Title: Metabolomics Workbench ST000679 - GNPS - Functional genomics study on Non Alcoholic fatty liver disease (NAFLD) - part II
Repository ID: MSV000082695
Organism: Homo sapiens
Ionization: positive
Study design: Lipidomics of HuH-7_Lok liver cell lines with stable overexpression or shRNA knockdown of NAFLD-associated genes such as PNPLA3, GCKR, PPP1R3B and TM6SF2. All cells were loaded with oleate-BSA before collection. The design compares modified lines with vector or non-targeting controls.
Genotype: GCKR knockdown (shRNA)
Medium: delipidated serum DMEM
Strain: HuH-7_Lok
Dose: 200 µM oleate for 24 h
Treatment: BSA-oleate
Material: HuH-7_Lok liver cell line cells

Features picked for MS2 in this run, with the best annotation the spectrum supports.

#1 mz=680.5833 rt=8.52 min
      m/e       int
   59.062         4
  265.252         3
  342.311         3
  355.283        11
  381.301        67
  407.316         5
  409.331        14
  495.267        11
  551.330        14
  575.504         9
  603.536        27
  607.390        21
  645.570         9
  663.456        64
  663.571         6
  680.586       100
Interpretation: Ion C41H78NO6+, likely [M+NH4]+ of C41H74O6; structure open. (p = 0.92).
Peak assignments: m/z 265.252 C18H33O+; m/z 355.283 C21H39O4+; m/z 381.301 C23H41O4+; m/z 407.316 C25H43O4+; m/z 409.331 C25H45O4+; m/z 575.504 C37H67O4+ (loss of C4H11NO2); m/z 603.536 C39H71O4+ (loss of C2H7NO2); m/z 645.570 C41H75NO4+•; m/z 680.586 C41H78NO6+ precursor

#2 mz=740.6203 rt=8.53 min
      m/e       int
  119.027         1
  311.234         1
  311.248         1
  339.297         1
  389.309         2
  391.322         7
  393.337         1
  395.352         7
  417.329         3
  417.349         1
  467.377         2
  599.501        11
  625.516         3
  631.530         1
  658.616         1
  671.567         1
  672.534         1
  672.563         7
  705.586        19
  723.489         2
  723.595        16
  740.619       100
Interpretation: Level 3: DG 44:7 | C47H78O5 | [M+NH4]+.
Peak assignments: m/z 391.322 C25H43O3+; m/z 393.337 C25H45O3+; m/z 395.352 C25H47O3+; m/z 467.377 C31H49NO2+•; m/z 599.501 C39H67O4+ (loss of C8H15NO); m/z 625.516 C41H69O4+ (loss of C6H13NO); m/z 631.530 C40H71O5+ (loss of C7H11N); m/z 658.616 C43H80NO3+ (loss of C4H2O2); m/z 705.586 C47H77O4+ (loss of H2O + NH3); m/z 723.595 C47H79O5+ (loss of NH3); m/z 740.619 C47H82NO5+ precursor

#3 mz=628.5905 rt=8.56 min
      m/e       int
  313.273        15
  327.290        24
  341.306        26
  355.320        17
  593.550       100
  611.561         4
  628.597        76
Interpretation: DG 35:0, C38H74O5, [M+NH4]+; diacylglycerol by its class-specific fragments.
Peak assignments: m/z 313.273 C19H37O3+; m/z 327.290 C20H39O3+; m/z 341.306 C21H41O3+; m/z 355.320 C22H43O3+; m/z 593.550 C38H73O4+ (loss of H2O + NH3); m/z 611.561 C38H75O5+ (loss of NH3)

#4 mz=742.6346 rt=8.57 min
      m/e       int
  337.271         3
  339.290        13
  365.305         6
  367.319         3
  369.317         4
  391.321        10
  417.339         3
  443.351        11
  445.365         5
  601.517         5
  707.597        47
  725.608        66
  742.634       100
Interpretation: Ion formula probably C47H84NO5+.
Peak assignments: m/z 337.271 C21H37O3+; m/z 339.290 C21H39O3+; m/z 365.305 C23H41O3+; m/z 367.319 C23H43O3+; m/z 369.317 C26H41O+; m/z 391.321 C25H43O3+; m/z 417.339 C27H45O3+; m/z 443.351 C29H47O3+; m/z 445.365 C29H49O3+; m/z 601.517 C39H69O4+ (loss of C8H15NO); m/z 707.597 C47H79O4+ (loss of H2O + NH3); m/z 725.608 C47H81O5+ (loss of NH3); m/z 742.634 C47H84NO5+ precursor

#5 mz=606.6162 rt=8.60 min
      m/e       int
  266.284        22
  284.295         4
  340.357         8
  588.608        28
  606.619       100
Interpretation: The ion is C40H80NO2+. Class: Sphingolipids. (p = 1.00).
Peak assignments: m/z 266.284 C18H36N+; m/z 284.295 C18H38NO+; m/z 340.357 C22H46NO+; m/z 588.608 C40H78NO+ (loss of H2O); m/z 606.619 C40H80NO2+ precursor

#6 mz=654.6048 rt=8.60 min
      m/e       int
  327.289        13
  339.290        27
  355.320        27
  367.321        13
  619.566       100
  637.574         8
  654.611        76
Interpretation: Fragments are those of a diacylglycerol. Mass fits DG 37:1, C40H76O5, as [M+NH4]+.
Peak assignments: m/z 327.289 C20H39O3+; m/z 339.290 C21H39O3+; m/z 355.320 C22H43O3+; m/z 367.321 C23H43O3+; m/z 619.566 C40H75O4+ (loss of H2O + NH3); m/z 637.574 C40H77O5+ (loss of NH3)

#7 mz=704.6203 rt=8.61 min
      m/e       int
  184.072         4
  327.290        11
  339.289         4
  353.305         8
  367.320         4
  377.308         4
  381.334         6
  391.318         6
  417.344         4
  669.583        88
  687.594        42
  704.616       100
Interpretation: Ion C44H82NO5+, likely [M+NH4]+ of C44H78O5; structure open. Class: Glycerolipids. (p = 0.96).
Peak assignments: m/z 327.290 C20H39O3+; m/z 339.289 C21H39O3+; m/z 353.305 C22H41O3+; m/z 367.320 C23H43O3+; m/z 381.334 C24H45O3+; m/z 391.318 C25H43O3+; m/z 669.583 C44H77O4+ (loss of H2O + NH3); m/z 687.594 C44H79O5+ (loss of NH3); m/z 704.616 C44H82NO5+ precursor

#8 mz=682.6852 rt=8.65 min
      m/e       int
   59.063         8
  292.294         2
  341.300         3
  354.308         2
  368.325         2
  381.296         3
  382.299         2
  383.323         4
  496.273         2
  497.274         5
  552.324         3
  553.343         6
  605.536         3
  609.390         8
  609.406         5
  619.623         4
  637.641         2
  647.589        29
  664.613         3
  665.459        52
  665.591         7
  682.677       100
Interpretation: No confident match or formula.

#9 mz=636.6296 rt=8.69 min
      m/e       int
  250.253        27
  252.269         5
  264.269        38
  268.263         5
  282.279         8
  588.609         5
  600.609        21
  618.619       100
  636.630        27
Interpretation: [M+H]+ of Cer 41:1;O2, C41H81NO3 (rule-based lipid annotation).
Peak assignments: m/z 250.253 C17H32N+; m/z 252.269 C17H34N+; m/z 264.269 C18H34N+; m/z 268.263 C17H34NO+; m/z 282.279 C18H36NO+; m/z 588.609 C40H78NO+ (loss of CH4O2); m/z 600.609 C41H78NO+ (loss of 2 H2O); m/z 618.619 C41H80NO2+ (loss of H2O); m/z 636.630 C41H82NO3+ precursor

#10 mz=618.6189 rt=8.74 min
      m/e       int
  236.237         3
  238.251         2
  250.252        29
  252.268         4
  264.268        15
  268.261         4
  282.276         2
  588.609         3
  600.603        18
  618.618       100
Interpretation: The ion is C41H80NO2+. (p = 0.99).
Peak assignments: m/z 236.237 C16H30N+; m/z 238.251 C16H32N+; m/z 250.252 C17H32N+; m/z 252.268 C17H34N+; m/z 264.268 C18H34N+; m/z 588.609 C40H78NO+ (loss of CH2O); m/z 600.603 C41H78NO+ (loss of H2O); m/z 618.618 C41H80NO2+ precursor

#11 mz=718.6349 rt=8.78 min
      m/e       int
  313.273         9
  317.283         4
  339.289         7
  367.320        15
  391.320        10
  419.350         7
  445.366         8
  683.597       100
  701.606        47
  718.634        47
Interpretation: Ion formula probably C45H84NO5+.
Peak assignments: m/z 313.273 C19H37O3+; m/z 317.283 C22H37O+; m/z 339.289 C21H39O3+; m/z 367.320 C23H43O3+; m/z 391.320 C25H43O3+; m/z 419.350 C27H47O3+; m/z 445.366 C29H49O3+; m/z 683.597 C45H79O4+ (loss of H2O + NH3); m/z 701.606 C45H81O5+ (loss of NH3); m/z 718.634 C45H84NO5+ precursor

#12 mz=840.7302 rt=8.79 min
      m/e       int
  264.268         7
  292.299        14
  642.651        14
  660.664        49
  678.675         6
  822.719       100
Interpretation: Ion C50H98NO8+, likely [M+H]+ of C50H97NO8; structure open. Class: Sphingolipids. (p = 0.99).
Peak assignments: m/z 264.268 C18H34N+; m/z 292.299 C20H38N+; m/z 642.651 C44H84NO+ (loss of C6H14O7); m/z 660.664 C44H86NO2+ (loss of C6H12O6); m/z 678.675 C44H88NO3+ (loss of C6H10O5); m/z 822.719 C50H96NO7+ (loss of H2O)

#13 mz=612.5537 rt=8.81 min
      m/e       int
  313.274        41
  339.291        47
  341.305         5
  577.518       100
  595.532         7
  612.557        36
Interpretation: Level 3: DG 16:0_18:1 | C37H70O5 | [M+NH4]+.
Peak assignments: m/z 313.274 C19H37O3+; m/z 339.291 C21H39O3+; m/z 341.305 C21H41O3+; m/z 577.518 C37H69O4+ (loss of H2O + NH3); m/z 595.532 C37H71O5+ (loss of NH3); m/z 612.557 C37H74NO5+ precursor

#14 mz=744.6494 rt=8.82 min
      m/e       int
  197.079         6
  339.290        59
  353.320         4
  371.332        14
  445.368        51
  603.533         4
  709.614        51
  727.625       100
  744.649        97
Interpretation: DG 18:1_26:4, C47H82O5, [M+NH4]+; diacylglycerol by its class-specific fragments.
Peak assignments: m/z 197.079 C10H13O4+; m/z 339.290 C21H39O3+; m/z 353.320 C26H41+; m/z 371.332 C26H43O+; m/z 445.368 C29H49O3+; m/z 603.533 C39H71O4+ (loss of C8H15NO); m/z 709.614 C47H81O4+ (loss of H2O + NH3); m/z 727.625 C47H83O5+ (loss of NH3); m/z 744.649 C47H86NO5+ precursor

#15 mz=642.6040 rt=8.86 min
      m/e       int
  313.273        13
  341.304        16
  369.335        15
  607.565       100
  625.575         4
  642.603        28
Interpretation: Ion formula probably C39H80NO5+.
Peak assignments: m/z 313.273 C19H37O3+; m/z 341.304 C21H41O3+; m/z 369.335 C23H45O3+; m/z 607.565 C39H75O4+ (loss of H2O + NH3); m/z 625.575 C39H77O5+ (loss of NH3); m/z 642.603 C39H80NO5+ precursor

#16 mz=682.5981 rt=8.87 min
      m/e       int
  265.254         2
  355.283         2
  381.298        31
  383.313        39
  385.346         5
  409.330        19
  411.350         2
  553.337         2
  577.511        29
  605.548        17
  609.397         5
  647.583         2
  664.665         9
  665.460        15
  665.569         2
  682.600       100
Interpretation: Ion formula probably C41H80NO6+.
Peak assignments: m/z 265.254 C18H33O+; m/z 355.283 C21H39O4+; m/z 381.298 C23H41O4+; m/z 383.313 C23H43O4+; m/z 409.330 C25H45O4+; m/z 605.548 C39H73O4+ (loss of C2H7NO2); m/z 665.569 C41H77O6+ (loss of NH3); m/z 682.600 C41H80NO6+ precursor

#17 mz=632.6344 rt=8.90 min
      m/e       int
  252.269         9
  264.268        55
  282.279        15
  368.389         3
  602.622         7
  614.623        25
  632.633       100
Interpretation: The ion is C42H82NO2+. Class: Sphingolipids. (p = 1.00).
Peak assignments: m/z 252.269 C17H34N+; m/z 264.268 C18H34N+; m/z 282.279 C18H36NO+; m/z 368.389 C24H50NO+; m/z 602.622 C41H80NO+ (loss of CH2O); m/z 614.623 C42H80NO+ (loss of H2O); m/z 632.633 C42H82NO2+ precursor

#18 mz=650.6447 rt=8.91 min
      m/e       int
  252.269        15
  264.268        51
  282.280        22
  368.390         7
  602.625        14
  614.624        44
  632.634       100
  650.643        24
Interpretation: ceramide; Cer 18:1;O2/24:0; C42H83NO3; [M+H]+.
Peak assignments: m/z 252.269 C17H34N+; m/z 264.268 C18H34N+; m/z 282.280 C18H36NO+; m/z 368.390 C24H50NO+; m/z 602.625 C41H80NO+ (loss of CH4O2); m/z 614.624 C42H80NO+ (loss of 2 H2O); m/z 632.634 C42H82NO2+ (loss of H2O); m/z 650.643 C42H84NO3+ precursor

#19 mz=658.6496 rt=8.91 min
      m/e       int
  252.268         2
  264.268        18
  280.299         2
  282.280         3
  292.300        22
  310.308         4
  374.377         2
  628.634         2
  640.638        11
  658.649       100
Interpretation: The ion is C44H84NO2+. Class: Sphingolipids. (p = 1.00).
Peak assignments: m/z 252.268 C17H34N+; m/z 264.268 C18H34N+; m/z 280.299 C19H38N+; m/z 282.280 C18H36NO+; m/z 292.300 C20H38N+; m/z 374.377 C26H48N+; m/z 640.638 C44H82NO+ (loss of H2O); m/z 658.649 C44H84NO2+ precursor

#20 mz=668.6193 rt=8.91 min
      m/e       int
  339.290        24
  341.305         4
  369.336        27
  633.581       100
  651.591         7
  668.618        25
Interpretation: Fragments are those of a diacylglycerol. Mass fits DG 18:1_20:0, C41H78O5, as [M+NH4]+.
Peak assignments: m/z 339.290 C21H39O3+; m/z 341.305 C21H41O3+; m/z 369.336 C23H45O3+; m/z 633.581 C41H77O4+ (loss of H2O + NH3); m/z 651.591 C41H79O5+ (loss of NH3); m/z 668.618 C41H82NO5+ precursor

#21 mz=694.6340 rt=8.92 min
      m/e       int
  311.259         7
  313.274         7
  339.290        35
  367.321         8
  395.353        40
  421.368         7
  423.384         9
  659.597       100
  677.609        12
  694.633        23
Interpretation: Fragments are those of a diacylglycerol. Mass fits DG 18:1_22:1, C43H80O5, as [M+NH4]+.
Peak assignments: m/z 311.259 C19H35O3+; m/z 313.274 C19H37O3+; m/z 339.290 C21H39O3+; m/z 367.321 C23H43O3+; m/z 395.353 C25H47O3+; m/z 421.368 C27H49O3+; m/z 423.384 C27H51O3+; m/z 659.597 C43H79O4+ (loss of H2O + NH3); m/z 677.609 C43H81O5+ (loss of NH3); m/z 694.633 C43H84NO5+ precursor

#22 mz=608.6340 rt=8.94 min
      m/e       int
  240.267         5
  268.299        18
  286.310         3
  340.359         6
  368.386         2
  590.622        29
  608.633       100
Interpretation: Level 3: related to Cer 40:0;O2, with -O (-15.9949 Da). That gives C40H81NO2 ([M+H]+). Likely change: one oxygen fewer (a deoxy form). The scaffold is a hypothesis.
Peak assignments: m/z 240.267 C16H34N+; m/z 268.299 C18H38N+; m/z 286.310 C18H40NO+; m/z 340.359 C22H46NO+; m/z 368.386 C24H50NO+; m/z 590.622 C40H80NO+ (loss of H2O); m/z 608.633 C40H82NO2+ precursor

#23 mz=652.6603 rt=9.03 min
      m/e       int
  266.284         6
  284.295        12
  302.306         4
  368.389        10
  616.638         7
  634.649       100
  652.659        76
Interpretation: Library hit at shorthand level: Cer 42:0;O2 | C42H85NO3 | [M+H]+. (ceramide).
Peak assignments: m/z 266.284 C18H36N+; m/z 284.295 C18H38NO+; m/z 302.306 C18H40NO2+; m/z 368.389 C24H50NO+; m/z 616.638 C42H82NO+ (loss of 2 H2O); m/z 634.649 C42H84NO2+ (loss of H2O); m/z 652.659 C42H86NO3+ precursor

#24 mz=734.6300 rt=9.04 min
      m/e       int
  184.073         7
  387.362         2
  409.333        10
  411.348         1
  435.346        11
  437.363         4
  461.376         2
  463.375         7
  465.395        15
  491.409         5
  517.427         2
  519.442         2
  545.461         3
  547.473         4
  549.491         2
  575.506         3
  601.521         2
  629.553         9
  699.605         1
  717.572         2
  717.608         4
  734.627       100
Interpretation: Precursor ion composition C45H84NO6+; no structure assigned.
Peak assignments: m/z 184.073 C9H12O4+•; m/z 387.362 C27H47O+; m/z 409.333 C25H45O4+; m/z 411.348 C25H47O4+; m/z 435.346 C27H47O4+; m/z 437.363 C27H49O4+; m/z 463.375 C29H51O4+; m/z 465.395 C29H53O4+; m/z 491.409 C31H55O4+; m/z 517.427 C33H57O4+; m/z 519.442 C33H59O4+; m/z 547.473 C35H63O4+ (loss of C10H21NO2); m/z 549.491 C35H65O4+ (loss of C10H19NO2); m/z 575.506 C37H67O4+ (loss of C8H17NO2); m/z 717.608 C45H81O6+ (loss of NH3); m/z 734.627 C45H84NO6+ precursor

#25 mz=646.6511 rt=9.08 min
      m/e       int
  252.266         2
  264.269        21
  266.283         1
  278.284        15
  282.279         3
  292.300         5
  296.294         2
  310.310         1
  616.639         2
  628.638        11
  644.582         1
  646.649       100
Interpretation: The ion is C43H84NO2+. Class: Sphingolipids. (p = 0.99).
Peak assignments: m/z 264.269 C18H34N+; m/z 266.283 C18H36N+; m/z 278.284 C19H36N+; m/z 282.279 C18H36NO+; m/z 292.300 C20H38N+; m/z 296.294 C19H38NO+; m/z 310.310 C20H40NO+; m/z 616.639 C42H82NO+ (loss of CH2O); m/z 628.638 C43H82NO+ (loss of H2O); m/z 646.649 C43H84NO2+ precursor
